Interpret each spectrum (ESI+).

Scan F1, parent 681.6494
  Masse 100.113 Int. 46 C6H14N+
  Masse 364.357 Int. 101 C24H46NO+
  Masse 381.387 Int. 269 C24H49N2O+
  Masse 550.436 Int. 13
  Masse 645.628 Int. 1000 C42H81N2O2+
  Masse 646.641 Int. 28
  Masse 663.489 Int. 54
  Masse 663.595 Int. 18
  Masse 663.649 Int. 257
  Masse 681.643 Int. 438 precursor
What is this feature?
Ion C42H85N2O4+, likely [M+H]+ of C42H84N2O4; structure open. Class: Fatty Acyls. tR 9.2 min.
Possible structures for C42H84N2O4 [M+H]+ (probability): CCCCCCC(O)CCCCCCCCCCC(=O)NCCCCCCNC(=O)CCCCCCCCCCC(O)CCCCCC: 46% | CCCCCCCCC(O)CCCCCCCCC(=O)NCCCCCCNC(=O)CCCCCCCCC(O)CCCCCCCC: 5% | not listed: 49%

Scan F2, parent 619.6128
  Masse 81.071 Int. 76
  Masse 83.087 Int. 104 C6H11+
  Masse 95.087 Int. 99 C7H11+
  Masse 97.102 Int. 123 C7H13+
  Masse 109.102 Int. 90 C8H13+
  Masse 111.117 Int. 95 C8H15+
  Masse 114.092 Int. 77 C6H12NO+
  Masse 121.102 Int. 89 C9H13+
  Masse 135.118 Int. 130 C10H15+
  Masse 149.133 Int. 126 C11H17+
  Masse 163.149 Int. 84 C12H19+
  Masse 275.274 Int. 530 C20H35+
  Masse 293.284 Int. 702 C20H37O+
  Masse 310.310 Int. 1000 C20H40NO+
What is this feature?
Ion formula C40H79N2O2+; adduct and structure open. tR 9.4 min.

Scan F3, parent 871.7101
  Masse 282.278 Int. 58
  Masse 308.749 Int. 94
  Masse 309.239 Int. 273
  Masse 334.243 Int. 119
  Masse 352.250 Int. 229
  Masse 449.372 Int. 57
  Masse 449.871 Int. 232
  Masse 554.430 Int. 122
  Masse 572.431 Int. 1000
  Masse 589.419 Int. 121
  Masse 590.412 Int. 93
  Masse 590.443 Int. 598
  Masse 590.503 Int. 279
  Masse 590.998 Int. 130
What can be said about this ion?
Not annotated. tR 9.0 min.

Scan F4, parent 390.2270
  Masse 91.056 Int. 111
  Masse 105.072 Int. 247
  Masse 107.050 Int. 585 C7H7O+
  Masse 119.085 Int. 106 C9H11+
  Masse 121.065 Int. 204 C8H9O+
  Masse 133.065 Int. 1000 C9H9O+
  Masse 135.081 Int. 89 C9H11O+
  Masse 145.066 Int. 196 C10H9O+
  Masse 147.079 Int. 336 C10H11O+
  Masse 163.075 Int. 469 C10H11O2+
  Masse 173.081 Int. 175 C8H13O4+
  Masse 181.086 Int. 339 C10H13O3+
  Masse 223.134 Int. 95 C13H19O3+
  Masse 373.186 Int. 224
Annotation?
Ion formula C22H32NO5+; adduct and structure open. tR 9.1 min.

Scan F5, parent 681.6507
  Masse 100.113 Int. 84 C6H14N+
  Masse 117.141 Int. 19
  Masse 364.357 Int. 174 C24H46NO+
  Masse 381.383 Int. 347 C24H49N2O+
  Masse 382.388 Int. 42
  Masse 627.617 Int. 21
  Masse 645.625 Int. 1000 C42H81N2O2+
  Masse 646.636 Int. 62
  Masse 663.636 Int. 335 C42H83N2O3+
  Masse 681.646 Int. 383 precursor
What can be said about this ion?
Ion C42H85N2O4+, likely [M+H]+ of C42H84N2O4; structure open. Class: Fatty Acyls. tR 9.2 min.
Possible structures for C42H84N2O4 [M+H]+ (probability): CCCCCCC(O)CCCCCCCCCCC(=O)NCCCCCCNC(=O)CCCCCCCCCCC(O)CCCCCC: 46% | CCCCCCCCC(O)CCCCCCCCC(=O)NCCCCCCNC(=O)CCCCCCCCC(O)CCCCCCCC: 5% | not listed: 49%

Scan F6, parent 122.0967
  Masse 51.024 Int. 41 C4H3+
  Masse 53.039 Int. 70 C4H5+
  Masse 65.040 Int. 44 C5H5+
  Masse 66.046 Int. 44
  Masse 77.039 Int. 317 C6H5+
  Masse 78.035 Int. 64 C5H4N+
  Masse 79.054 Int. 324 C6H7+
  Masse 81.071 Int. 77 C6H9+
  Masse 92.048 Int. 46 C6H6N+
  Masse 93.069 Int. 41 C7H9+
  Masse 106.065 Int. 363 C7H8N+
  Masse 107.073 Int. 175
  Masse 120.080 Int. 113
  Masse 122.096 Int. 1000 precursor
Identity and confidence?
Ion C8H12N+, likely [M+H]+ of C8H11N; structure open. Class: Pyridines and derivatives. tR 9.2 min.
Possible structures for C8H11N [M+H]+ (probability): 2,4,6-Trimethylpyridine, Cc1cc(C)nc(C)c1: 28% | 2,3,6-trimethylpyridine, Cc1ccc(C)c(C)n1: 6% | 2,3,5-Trimethylpyridine, Cc1cnc(C)c(C)c1: 4% | not listed: 62%

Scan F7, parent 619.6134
  Masse 81.072 Int. 60
  Masse 83.087 Int. 93
  Masse 95.087 Int. 76
  Masse 97.103 Int. 103
  Masse 109.102 Int. 74 C8H13+
  Masse 111.118 Int. 70 C8H15+
  Masse 114.093 Int. 59 C6H12NO+
  Masse 121.102 Int. 69 C9H13+
  Masse 135.118 Int. 104 C10H15+
  Masse 149.133 Int. 93 C11H17+
  Masse 163.149 Int. 63 C12H19+
  Masse 275.274 Int. 399 C20H35+
  Masse 293.284 Int. 574 C20H37O+
  Masse 310.310 Int. 1000 C20H40NO+
What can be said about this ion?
Ion formula C40H79N2O2+; adduct and structure open. tR 9.3 min.

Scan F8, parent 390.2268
  Masse 105.071 Int. 343 C8H9+
  Masse 107.050 Int. 444 C7H7O+
  Masse 121.065 Int. 193 C8H9O+
  Masse 133.065 Int. 1000 C9H9O+
  Masse 135.080 Int. 104 C9H11O+
  Masse 145.065 Int. 206 C10H9O+
  Masse 147.080 Int. 362 C10H11O+
  Masse 155.072 Int. 112
  Masse 163.076 Int. 337 C10H11O2+
  Masse 173.079 Int. 169
  Masse 181.086 Int. 157 C10H13O3+
  Masse 223.134 Int. 88 C13H19O3+
  Masse 331.151 Int. 116
  Masse 373.185 Int. 397
Which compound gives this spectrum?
Ion formula C22H32NO5+; adduct and structure open. tR 9.2 min.

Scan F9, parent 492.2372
  Masse 105.069 Int. 484 C8H9+
  Masse 107.052 Int. 556
  Masse 121.064 Int. 309 C8H9O+
  Masse 131.047 Int. 294
  Masse 133.065 Int. 669 C9H9O+
  Masse 145.063 Int. 596
  Masse 159.082 Int. 258 C11H11O+
  Masse 163.076 Int. 973 C10H11O2+
  Masse 189.091 Int. 635 C12H13O2+
  Masse 267.110 Int. 264
  Masse 277.125 Int. 269 C19H17O2+
  Masse 307.138 Int. 359
  Masse 325.144 Int. 311 C20H21O4+
  Masse 492.236 Int. 1000 precursor
What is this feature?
Ion formula C29H34NO6+; adduct and structure open. tR 9.0 min.

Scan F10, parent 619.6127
  Masse 81.072 Int. 39
  Masse 83.088 Int. 61
  Masse 95.087 Int. 45
  Masse 97.103 Int. 70
  Masse 109.103 Int. 46 C8H13+
  Masse 111.118 Int. 46 C8H15+
  Masse 121.103 Int. 46 C9H13+
  Masse 135.118 Int. 61 C10H15+
  Masse 149.133 Int. 66 C11H17+
  Masse 163.149 Int. 41 C12H19+
  Masse 275.274 Int. 264 C20H35+
  Masse 293.284 Int. 354 C20H37O+
  Masse 310.310 Int. 1000 C20H40NO+
  Masse 311.316 Int. 68
Best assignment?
Ion formula C40H79N2O2+; adduct and structure open. tR 9.3 min.

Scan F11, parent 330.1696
  Masse 77.040 Int. 167 C6H5+
  Masse 79.055 Int. 135 C6H7+
  Masse 91.055 Int. 251 C7H7+
  Masse 105.071 Int. 860
  Masse 107.049 Int. 630 C7H7O+
  Masse 115.055 Int. 148 C9H7+
  Masse 121.065 Int. 490 C8H9O+
  Masse 133.065 Int. 1000 C9H9O+
  Masse 145.063 Int. 203
  Masse 159.080 Int. 273 C11H11O+
  Masse 163.075 Int. 463 C10H11O2+
  Masse 177.093 Int. 132
  Masse 189.089 Int. 298
  Masse 330.172 Int. 150 precursor
Annotation?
Formula C19H20O4, ion [M+NH4]+. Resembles 2,2`-{Methylenebis[(4,1-phenylene)oxymethylene]}bis(oxirane) (O1CC1COc1ccc(Cc2ccc(OCC3CO3)cc2)cc1) but not peak for peak; possibly an isomer. tR 9.6 min.

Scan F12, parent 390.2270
  Masse 91.055 Int. 85 C7H7+
  Masse 105.070 Int. 308 C8H9+
  Masse 107.049 Int. 437 C7H7O+
  Masse 121.064 Int. 134 C8H9O+
  Masse 131.049 Int. 63 C9H7O+
  Masse 133.064 Int. 1000 C9H9O+
  Masse 135.080 Int. 80 C9H11O+
  Masse 145.066 Int. 142 C10H9O+
  Masse 147.080 Int. 310 C10H11O+
  Masse 155.070 Int. 68 C8H11O3+
  Masse 163.075 Int. 349 C10H11O2+
  Masse 173.080 Int. 141 C8H13O4+
  Masse 181.084 Int. 189
  Masse 373.181 Int. 202
Identity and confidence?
Ion formula C22H32NO5+; adduct and structure open. tR 9.1 min.

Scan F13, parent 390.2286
  Masse 91.056 Int. 130
  Masse 105.071 Int. 369 C8H9+
  Masse 107.049 Int. 378 C7H7O+
  Masse 121.065 Int. 192 C8H9O+
  Masse 131.049 Int. 79 C9H7O+
  Masse 133.064 Int. 1000 C9H9O+
  Masse 135.080 Int. 98 C9H11O+
  Masse 145.067 Int. 121
  Masse 147.081 Int. 429 C10H11O+
  Masse 163.075 Int. 479 C10H11O2+
  Masse 173.082 Int. 141 C8H13O4+
  Masse 181.085 Int. 193 C10H13O3+
  Masse 207.102 Int. 98 C12H15O3+
  Masse 373.190 Int. 189
Annotation?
Ion formula C22H32NO5+; adduct and structure open. tR 9.0 min.

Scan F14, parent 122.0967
  Masse 41.041 Int. 38
  Masse 51.023 Int. 34 C4H3+
  Masse 53.040 Int. 69
  Masse 66.050 Int. 45
  Masse 77.039 Int. 306 C6H5+
  Masse 78.034 Int. 37 C5H4N+
  Masse 79.055 Int. 359 C6H7+
  Masse 80.051 Int. 39
  Masse 81.071 Int. 65 C6H9+
  Masse 92.048 Int. 34
  Masse 106.066 Int. 224 C7H8N+
  Masse 107.072 Int. 188
  Masse 120.081 Int. 95
  Masse 122.096 Int. 1000 precursor
What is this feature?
Ion C8H12N+, likely [M+H]+ of C8H11N; structure open. Class: Pyridines and derivatives. tR 9.6 min.
Possible structures for C8H11N [M+H]+ (probability): 2,4,6-Trimethylpyridine, Cc1cc(C)nc(C)c1: 28% | 2,3,6-trimethylpyridine, Cc1ccc(C)c(C)n1: 6% | 2,3,5-Trimethylpyridine, Cc1cnc(C)c(C)c1: 4% | not listed: 62%

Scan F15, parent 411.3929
  Masse 57.075 Int. 31
  Masse 60.045 Int. 143 C2H6NO+
  Masse 80.051 Int. 320 C5H6N+
  Masse 81.073 Int. 111
  Masse 83.086 Int. 19
  Masse 97.098 Int. 40
  Masse 102.092 Int. 1000 C5H12NO+
  Masse 109.103 Int. 43 C8H13+
  Masse 294.282 Int. 70 C19H36NO+
Best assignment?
Ion formula C25H51N2O2+; adduct and structure open. tR 9.3 min.

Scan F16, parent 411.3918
  Masse 55.058 Int. 10
  Masse 60.047 Int. 129
  Masse 69.073 Int. 161
  Masse 83.089 Int. 51
  Masse 102.092 Int. 1000 C5H12NO+
  Masse 159.119 Int. 35
  Masse 163.144 Int. 35
  Masse 311.306 Int. 24
Annotation?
Ion formula C25H51N2O2+; adduct and structure open. tR 9.3 min.

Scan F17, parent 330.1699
  Masse 79.055 Int. 114 C6H7+
  Masse 91.055 Int. 380 C7H7+
  Masse 93.073 Int. 118
  Masse 105.070 Int. 907
  Masse 107.051 Int. 630 C7H7O+
  Masse 115.055 Int. 145 C9H7+
  Masse 121.065 Int. 311 C8H9O+
  Masse 131.049 Int. 176
  Masse 133.065 Int. 1000 C9H9O+
  Masse 159.082 Int. 155
  Masse 163.076 Int. 745 C10H11O2+
  Masse 171.078 Int. 118
  Masse 181.065 Int. 156 C13H9O+
  Masse 189.089 Int. 380
Best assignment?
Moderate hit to 2,2`-{Methylenebis[(4,1-phenylene)oxymethylene]}bis(oxirane), c1cc(OCC2CO2)ccc1Cc1ccc(OCC2CO2)cc1; C19H20O4 as [M+NH4]+. The formula is firmer than the structure. tR 9.5 min.

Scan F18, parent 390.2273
  Masse 80.050 Int. 212
  Masse 91.054 Int. 106 C7H7+
  Masse 105.070 Int. 234 C8H9+
  Masse 107.049 Int. 369 C7H7O+
  Masse 121.065 Int. 189 C8H9O+
  Masse 133.065 Int. 1000 C9H9O+
  Masse 135.081 Int. 87 C9H11O+
  Masse 145.065 Int. 89 C10H9O+
  Masse 147.080 Int. 337 C10H11O+
  Masse 155.071 Int. 112 C8H11O3+
  Masse 163.075 Int. 329 C10H11O2+
  Masse 173.081 Int. 153 C8H13O4+
  Masse 181.085 Int. 244 C10H13O3+
  Masse 373.184 Int. 253
Best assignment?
Ion formula C22H32NO5+; adduct and structure open. tR 9.5 min.

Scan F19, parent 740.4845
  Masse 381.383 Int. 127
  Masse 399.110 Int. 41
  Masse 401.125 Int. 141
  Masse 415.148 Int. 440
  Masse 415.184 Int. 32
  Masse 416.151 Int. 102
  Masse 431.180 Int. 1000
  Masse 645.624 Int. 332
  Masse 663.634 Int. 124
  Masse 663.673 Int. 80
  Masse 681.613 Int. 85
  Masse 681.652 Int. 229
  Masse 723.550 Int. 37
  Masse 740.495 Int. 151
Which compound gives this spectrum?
Unassigned. tR 9.5 min.

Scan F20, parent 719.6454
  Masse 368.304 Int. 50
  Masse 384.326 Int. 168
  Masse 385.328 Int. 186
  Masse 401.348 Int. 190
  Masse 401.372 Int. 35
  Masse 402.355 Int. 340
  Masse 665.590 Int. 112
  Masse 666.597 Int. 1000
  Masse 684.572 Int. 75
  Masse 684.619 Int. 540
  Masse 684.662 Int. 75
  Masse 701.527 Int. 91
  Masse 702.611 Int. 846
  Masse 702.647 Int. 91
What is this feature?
No annotation. tR 9.0 min.

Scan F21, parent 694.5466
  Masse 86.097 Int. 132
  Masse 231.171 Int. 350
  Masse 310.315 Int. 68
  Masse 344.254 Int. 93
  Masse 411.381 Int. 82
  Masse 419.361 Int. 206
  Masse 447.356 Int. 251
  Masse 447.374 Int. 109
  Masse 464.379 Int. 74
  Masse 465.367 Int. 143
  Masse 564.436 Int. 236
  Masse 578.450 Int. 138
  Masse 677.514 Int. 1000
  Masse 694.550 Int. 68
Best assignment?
No confident match or formula. tR 9.4 min.

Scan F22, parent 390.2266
  Masse 91.054 Int. 107 C7H7+
  Masse 105.071 Int. 324 C8H9+
  Masse 107.049 Int. 398 C7H7O+
  Masse 119.085 Int. 126 C9H11+
  Masse 121.065 Int. 101 C8H9O+
  Masse 133.065 Int. 1000 C9H9O+
  Masse 135.081 Int. 94 C9H11O+
  Masse 145.066 Int. 178 C10H9O+
  Masse 147.081 Int. 364 C10H11O+
  Masse 155.073 Int. 75
  Masse 163.075 Int. 401 C10H11O2+
  Masse 173.078 Int. 173
  Masse 181.084 Int. 253
  Masse 373.187 Int. 282
Identity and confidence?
Ion formula C22H32NO5+; adduct and structure open. tR 9.0 min.

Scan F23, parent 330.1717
  Masse 91.056 Int. 319
  Masse 103.056 Int. 230
  Masse 105.071 Int. 954
  Masse 107.050 Int. 693 C7H7O+
  Masse 115.055 Int. 243 C9H7+
  Masse 121.065 Int. 326 C8H9O+
  Masse 131.091 Int. 138
  Masse 133.065 Int. 1000 C9H9O+
  Masse 147.082 Int. 186
  Masse 159.081 Int. 236 C11H11O+
  Masse 163.076 Int. 626 C10H11O2+
  Masse 189.091 Int. 422 C12H13O2+
  Masse 207.104 Int. 138
  Masse 330.172 Int. 227 precursor
Best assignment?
Tentative: 2,2`-{Methylenebis[(4,1-phenylene)oxymethylene]}bis(oxirane) (C19H20O4, [M+NH4]+), c1cc(OCC2CO2)ccc1Cc1ccc(OCC2CO2)cc1, or a close isomer. tR 9.0 min.

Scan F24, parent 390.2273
  Masse 80.051 Int. 346
  Masse 81.053 Int. 122
  Masse 91.054 Int. 107 C7H7+
  Masse 105.071 Int. 314 C8H9+
  Masse 107.050 Int. 444 C7H7O+
  Masse 121.066 Int. 207 C8H9O+
  Masse 133.065 Int. 1000 C9H9O+
  Masse 145.064 Int. 142 C10H9O+
  Masse 147.081 Int. 294 C10H11O+
  Masse 163.075 Int. 428 C10H11O2+
  Masse 173.082 Int. 136 C8H13O4+
  Masse 181.086 Int. 249 C10H13O3+
  Masse 249.150 Int. 106 C15H21O3+
  Masse 373.194 Int. 181
Best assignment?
Ion formula C22H32NO5+; adduct and structure open. tR 9.4 min.

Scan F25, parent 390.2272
  Masse 91.055 Int. 90 C7H7+
  Masse 105.071 Int. 221 C8H9+
  Masse 107.050 Int. 479 C7H7O+
  Masse 119.086 Int. 85 C9H11+
  Masse 121.065 Int. 138 C8H9O+
  Masse 133.065 Int. 1000 C9H9O+
  Masse 135.079 Int. 102 C9H11O+
  Masse 145.068 Int. 128
  Masse 147.081 Int. 363 C10H11O+
  Masse 163.077 Int. 373
  Masse 173.082 Int. 188 C8H13O4+
  Masse 181.088 Int. 225 C10H13O3+
  Masse 207.105 Int. 87
  Masse 373.187 Int. 248
What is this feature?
Ion formula C22H32NO5+; adduct and structure open. tR 9.1 min.

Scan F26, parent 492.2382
  Masse 105.070 Int. 344 C8H9+
  Masse 107.051 Int. 273
  Masse 121.065 Int. 147 C8H9O+
  Masse 133.065 Int. 550 C9H9O+
  Masse 145.066 Int. 244
  Masse 147.081 Int. 135 C10H11O+
  Masse 159.081 Int. 197 C11H11O+
  Masse 163.074 Int. 487 C10H11O2+
  Masse 189.090 Int. 126 C12H13O2+
  Masse 251.108 Int. 121 C17H15O2+
  Masse 269.121 Int. 157
  Masse 325.143 Int. 138 C20H21O4+
  Masse 339.155 Int. 141
  Masse 492.236 Int. 1000 precursor
Annotation?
Ion formula C29H34NO6+; adduct and structure open. tR 9.1 min.

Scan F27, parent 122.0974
  Masse 41.043 Int. 24
  Masse 53.041 Int. 81
  Masse 65.040 Int. 36
  Masse 66.048 Int. 25
  Masse 77.039 Int. 350 C6H5+
  Masse 79.055 Int. 342 C6H7+
  Masse 80.050 Int. 40 C5H6N+
  Masse 81.070 Int. 66 C6H9+
  Masse 92.051 Int. 45 C6H6N+
  Masse 94.068 Int. 31
  Masse 106.065 Int. 329 C7H8N+
  Masse 107.072 Int. 174
  Masse 120.079 Int. 114
  Masse 122.095 Int. 1000 precursor
Which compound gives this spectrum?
Ion C8H12N+, likely [M+H]+ of C8H11N; structure open. Class: Pyridines and derivatives. tR 9.1 min.
Possible structures for C8H11N [M+H]+ (probability): 2,4,6-Trimethylpyridine, Cc1cc(C)nc(C)c1: 28% | 2,3,6-trimethylpyridine, Cc1ccc(C)c(C)n1: 6% | 2,3,5-Trimethylpyridine, Cc1cnc(C)c(C)c1: 4% | not listed: 62%

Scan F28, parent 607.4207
  Masse 117.035 Int. 27
  Masse 145.029 Int. 173 C9H5O2+
  Masse 177.055 Int. 1000 C10H9O3+
  Masse 334.238 Int. 74
  Masse 352.248 Int. 90
  Masse 413.364 Int. 40 C25H49O4+
  Masse 554.425 Int. 46
  Masse 571.454 Int. 29
  Masse 572.432 Int. 363
  Masse 589.410 Int. 959 C35H57O7+
  Masse 590.401 Int. 31
  Masse 590.445 Int. 69
  Masse 590.471 Int. 24
  Masse 607.423 Int. 118 precursor
Annotation?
Ion C35H59O8+, likely [M+H]+ of C35H58O8; structure open. Class: Cinnamic acids and derivatives. tR 9.1 min.
Possible structures for C35H58O8 [M+H]+ (probability): COc1cc(C=CC(=O)OCC(O)COC(=O)CCCCCCCCCCCCCCCCCCCCCO)ccc1O (in silico): 13% | COc1cc(C=CC(=O)OCCCCCCCCCCCCCCCCCCCCCC(=O)OCC(O)CO)ccc1O (in silico): 9% | not listed: 78%

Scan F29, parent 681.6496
  Masse 100.113 Int. 50 C6H14N+
  Masse 181.090 Int. 16
  Masse 355.308 Int. 33
  Masse 364.358 Int. 110 C24H46NO+
  Masse 374.320 Int. 137
  Masse 381.380 Int. 418
  Masse 401.352 Int. 12
  Masse 411.326 Int. 33
  Masse 645.630 Int. 1000 C42H81N2O2+
  Masse 663.629 Int. 288
  Masse 681.640 Int. 283
Best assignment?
Ion C42H85N2O4+, likely [M+H]+ of C42H84N2O4; structure open. Class: Fatty Acyls. tR 9.0 min.
Possible structures for C42H84N2O4 [M+H]+ (probability): CCCCCCC(O)CCCCCCCCCCC(=O)NCCCCCCNC(=O)CCCCCCCCCCC(O)CCCCCC: 46% | CCCCCCCCC(O)CCCCCCCCC(=O)NCCCCCCNC(=O)CCCCCCCCC(O)CCCCCCCC: 5% | not listed: 49%

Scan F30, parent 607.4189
  Masse 117.033 Int. 22
  Masse 145.029 Int. 167 C9H5O2+
  Masse 177.055 Int. 1000 C10H9O3+
  Masse 251.091 Int. 15
  Masse 334.242 Int. 24
  Masse 413.362 Int. 16
  Masse 572.433 Int. 101
  Masse 589.411 Int. 426 C35H57O7+
  Masse 590.445 Int. 15
  Masse 607.423 Int. 25 precursor
Which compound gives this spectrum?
Ion C35H59O8+, likely [M+H]+ of C35H58O8; structure open. Class: Cinnamic acids and derivatives. tR 9.2 min.
Possible structures for C35H58O8 [M+H]+ (probability): COc1cc(C=CC(=O)OCC(O)COC(=O)CCCCCCCCCCCCCCCCCCCCCO)ccc1O (in silico): 13% | COc1cc(C=CC(=O)OCCCCCCCCCCCCCCCCCCCCCC(=O)OCC(O)CO)ccc1O (in silico): 9% | not listed: 78%

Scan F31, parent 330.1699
  Masse 77.040 Int. 103 C6H5+
  Masse 91.054 Int. 328 C7H7+
  Masse 105.070 Int. 838
  Masse 107.048 Int. 569 C7H7O+
  Masse 115.054 Int. 130 C9H7+
  Masse 121.063 Int. 330
  Masse 131.086 Int. 176
  Masse 133.065 Int. 1000 C9H9O+
  Masse 145.065 Int. 283 C10H9O+
  Masse 147.079 Int. 109 C10H11O+
  Masse 159.077 Int. 302
  Masse 163.075 Int. 544 C10H11O2+
  Masse 177.092 Int. 108
  Masse 189.090 Int. 156 C12H13O2+
Identity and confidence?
Tentative: 2,2`-{Methylenebis[(4,1-phenylene)oxymethylene]}bis(oxirane) (C19H20O4, [M+NH4]+), c1cc(OCC2CO2)ccc1Cc1ccc(OCC2CO2)cc1, or a close isomer. tR 9.1 min.

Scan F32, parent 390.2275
  Masse 91.056 Int. 99
  Masse 105.071 Int. 203 C8H9+
  Masse 107.050 Int. 445 C7H7O+
  Masse 111.044 Int. 76 C6H7O2+
  Masse 119.086 Int. 77 C9H11+
  Masse 121.066 Int. 151 C8H9O+
  Masse 133.065 Int. 1000 C9H9O+
  Masse 145.067 Int. 167
  Masse 147.081 Int. 344 C10H11O+
  Masse 155.072 Int. 77
  Masse 163.076 Int. 372 C10H11O2+
  Masse 173.081 Int. 188 C8H13O4+
  Masse 181.087 Int. 248 C10H13O3+
  Masse 373.183 Int. 252
Best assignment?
Ion formula C22H32NO5+; adduct and structure open. tR 9.5 min.

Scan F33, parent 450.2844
  Masse 69.070 Int. 48 C5H9+
  Masse 81.070 Int. 86 C6H9+
  Masse 105.068 Int. 156
  Masse 107.050 Int. 296 C7H7O+
  Masse 109.104 Int. 80
  Masse 133.066 Int. 1000 C9H9O+
  Masse 135.077 Int. 89
  Masse 145.062 Int. 115
  Masse 147.081 Int. 707 C10H11O+
  Masse 163.075 Int. 196 C10H11O2+
  Masse 165.087 Int. 148
  Masse 181.085 Int. 463 C10H13O3+
  Masse 223.130 Int. 229
  Masse 391.224 Int. 152
Identity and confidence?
Ion C25H40NO6+, likely [M+NH4]+ of C25H36O6; structure open. Class: Benzene and substituted derivatives. tR 9.2 min.

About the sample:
Source given for the study: unidentified soil organisms
Mass spectrometer: TripleTOF 5600
Sample: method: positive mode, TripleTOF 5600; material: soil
Data set: Nitrogen deposition soil samples
MassIVE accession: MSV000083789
